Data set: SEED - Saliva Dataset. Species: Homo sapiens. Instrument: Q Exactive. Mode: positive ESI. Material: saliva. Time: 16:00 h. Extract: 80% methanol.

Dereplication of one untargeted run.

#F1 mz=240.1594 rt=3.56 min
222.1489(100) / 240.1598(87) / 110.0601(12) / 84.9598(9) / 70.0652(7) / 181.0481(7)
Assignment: Ion C13H22NO3+, likely [M+H]+ of C13H21NO3; structure open. (p = 0.88).
Annotated peaks: m/z 70.0652 C4H8N+ | m/z 110.0601 C6H8NO+ | m/z 222.1489 C13H20NO2+ (loss of H2O) | m/z 240.1598 precursor

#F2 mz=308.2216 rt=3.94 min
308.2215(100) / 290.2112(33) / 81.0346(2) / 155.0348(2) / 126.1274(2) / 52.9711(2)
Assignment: Ion C18H30NO3+, likely [M+H]+ of C18H29NO3; structure open. (p = 0.79).
Ranked candidates for C18H29NO3 [M+H]+: O=C(O)CC1(CN2CC3(CCCCC3)CC2=O)CCCCC1: 28% | none of these: 72%
Annotated peaks: m/z 126.1274 C8H16N+ | m/z 290.2112 C18H28NO2+ (loss of H2O) | m/z 308.2215 precursor

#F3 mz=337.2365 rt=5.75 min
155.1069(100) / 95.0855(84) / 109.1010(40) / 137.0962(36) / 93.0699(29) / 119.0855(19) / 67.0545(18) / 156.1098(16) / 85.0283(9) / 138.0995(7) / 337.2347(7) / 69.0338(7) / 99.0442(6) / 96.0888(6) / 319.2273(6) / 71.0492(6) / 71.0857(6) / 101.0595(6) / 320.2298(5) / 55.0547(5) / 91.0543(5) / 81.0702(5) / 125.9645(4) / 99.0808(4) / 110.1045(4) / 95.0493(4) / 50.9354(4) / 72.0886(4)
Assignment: The ion is C20H33O4+. (p = 0.98).
Annotated peaks: m/z 55.0547 C4H7+ | m/z 67.0545 C5H7+ | m/z 69.0338 C4H5O+ | m/z 71.0492 C4H7O+ | m/z 71.0857 C5H11+ | m/z 81.0702 C6H9+ | m/z 85.0283 C4H5O2+ | m/z 91.0543 C7H7+ | m/z 93.0699 C7H9+ | m/z 95.0493 C6H7O+ | m/z 95.0855 C7H11+ | m/z 99.0442 C5H7O2+ | m/z 99.0808 C6H11O+ | m/z 101.0595 C5H9O2+ | m/z 109.1010 C8H13+ | m/z 119.0855 C9H11+ | m/z 137.0962 C9H13O+ | m/z 155.1069 C9H15O2+ | m/z 319.2273 C20H31O3+ (loss of H2O) | m/z 337.2347 precursor

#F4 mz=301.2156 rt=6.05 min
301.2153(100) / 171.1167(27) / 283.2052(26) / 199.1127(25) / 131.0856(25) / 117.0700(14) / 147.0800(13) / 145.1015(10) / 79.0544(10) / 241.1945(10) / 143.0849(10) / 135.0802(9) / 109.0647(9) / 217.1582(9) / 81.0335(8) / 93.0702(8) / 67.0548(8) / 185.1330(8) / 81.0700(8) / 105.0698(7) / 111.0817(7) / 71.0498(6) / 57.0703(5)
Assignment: The ion is C20H29O2+. (p = 1.00).
Ranked candidates: CCCCCCC=CC1=C(CC=CCCCC(=O)O)C(=O)CC1 as [M+H-H2O]+: 18% | 19-Norprogesterone, CC(=O)C1CCC2C3CCC4=CC(=O)CCC4C3CCC12C as [M+H]+: 4% | none of these: 78%
Annotated peaks: m/z 57.0703 C4H9+ | m/z 67.0548 C5H7+ | m/z 71.0498 C4H7O+ | m/z 79.0544 C6H7+ | m/z 81.0335 C5H5O+ | m/z 81.0700 C6H9+ | m/z 93.0702 C7H9+ | m/z 105.0698 C8H9+ | m/z 109.0647 C7H9O+ | m/z 117.0700 C9H9+ | m/z 131.0856 C10H11+ | m/z 135.0802 C9H11O+ | m/z 143.0849 C11H11+ | m/z 145.1015 C11H13+ | m/z 147.0800 C10H11O+ | m/z 171.1167 C13H15+ | m/z 185.1330 C14H17+ | m/z 199.1127 C14H15O+ | m/z 217.1582 C15H21O+ (loss of C5H8O) | m/z 241.1945 C18H25+ (loss of C2H4O2) | m/z 283.2052 C20H27O+ (loss of H2O) | m/z 301.2153 precursor

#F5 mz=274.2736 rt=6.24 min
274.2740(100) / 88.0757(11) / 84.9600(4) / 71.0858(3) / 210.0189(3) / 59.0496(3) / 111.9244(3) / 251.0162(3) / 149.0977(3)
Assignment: The ion is C16H36NO2+. (p = 0.99).
Ranked candidates: Palmitic acid, CCCCCCCCCCCCCCCC(=O)O as [M+NH4]+: 30% | Lauryldiethanolamine, CCCCCCCCCCCCN(CCO)CCO as [M+H]+: 7% | 9,13-dimethyltetradecanoic acid, CC(C)CCCC(C)CCCCCCCC(=O)O as [M+NH4]+: 5% | none of these: 58%
Annotated peaks: m/z 59.0496 C3H7O+ | m/z 71.0858 C5H11+ | m/z 88.0757 C4H10NO+ | m/z 274.2740 precursor

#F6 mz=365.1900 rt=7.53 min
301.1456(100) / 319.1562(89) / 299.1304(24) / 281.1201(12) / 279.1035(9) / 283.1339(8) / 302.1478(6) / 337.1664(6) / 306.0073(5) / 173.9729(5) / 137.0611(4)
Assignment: Unassigned.

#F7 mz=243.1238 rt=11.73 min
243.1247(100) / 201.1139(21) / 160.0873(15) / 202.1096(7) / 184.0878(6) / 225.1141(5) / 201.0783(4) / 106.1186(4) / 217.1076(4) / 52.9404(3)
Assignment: Ion formula probably C13H15N4O+. (p = 0.68).
Annotated peaks: m/z 160.0873 C9H10N3+ (loss of C4H5NO) | m/z 184.0878 C11H10N3+ (loss of C2H5NO) | m/z 201.1139 C11H13N4+ (loss of C2H2O) | m/z 202.1096 C12H14N2O+• | m/z 217.1076 C11H13N4O+ (loss of C2H2) | m/z 225.1141 C13H13N4+ (loss of H2O) | m/z 243.1247 precursor

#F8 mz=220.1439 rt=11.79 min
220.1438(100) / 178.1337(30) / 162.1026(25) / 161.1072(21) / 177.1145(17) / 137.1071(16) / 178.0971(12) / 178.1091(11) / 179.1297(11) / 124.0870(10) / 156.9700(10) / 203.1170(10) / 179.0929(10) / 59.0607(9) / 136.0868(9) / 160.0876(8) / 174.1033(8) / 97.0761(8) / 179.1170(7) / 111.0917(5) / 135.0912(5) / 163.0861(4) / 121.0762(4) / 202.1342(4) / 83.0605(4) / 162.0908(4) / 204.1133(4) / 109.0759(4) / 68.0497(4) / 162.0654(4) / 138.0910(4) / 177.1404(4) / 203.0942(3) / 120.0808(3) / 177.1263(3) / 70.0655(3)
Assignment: Ion C12H18N3O+, likely [M+H]+ of C12H17N3O; structure open. (p = 0.80).
Annotated peaks: m/z 59.0607 C2H7N2+ | m/z 68.0497 C4H6N+ | m/z 70.0655 C4H8N+ | m/z 83.0605 C4H7N2+ | m/z 97.0761 C5H9N2+ | m/z 109.0759 C6H9N2+ | m/z 111.0917 C6H11N2+ | m/z 120.0808 C8H10N+ | m/z 121.0762 C7H9N2+ (loss of C5H9NO) | m/z 124.0870 C6H10N3+ (loss of C6H8O) | m/z 135.0912 C8H11N2+ (loss of C4H7NO) | m/z 136.0868 C7H10N3+ (loss of C5H8O) | m/z 137.1071 C8H13N2+ (loss of C4H5NO) | m/z 138.0910 C8H12NO+ (loss of C4H6N2) | m/z 160.0876 C9H10N3+ (loss of C3H8O) | m/z 161.1072 C10H13N2+ (loss of C2H5NO) | m/z 162.0654 C8H8N3O+ (loss of C4H10) | m/z 162.0908 C10H12NO+ (loss of C2H6N2) | m/z 162.1026 C9H12N3+ (loss of C3H6O) | m/z 163.0861 C9H11N2O+ (loss of C3H7N) | m/z 174.1033 C10H12N3+ (loss of C2H6O) | m/z 177.1263 C10H15N3+• | m/z 178.0971 C9H12N3O+ (loss of C3H6) | m/z 178.1337 C10H16N3+ (loss of C2H2O) | m/z 179.1170 C10H15N2O+ (loss of C2H3N) | m/z 179.1297 C11H17NO+• | m/z 202.1342 C12H16N3+ (loss of H2O) | m/z 203.1170 C12H15N2O+ (loss of NH3) | m/z 204.1133 C11H14N3O+ (loss of CH4) | m/z 220.1438 precursor
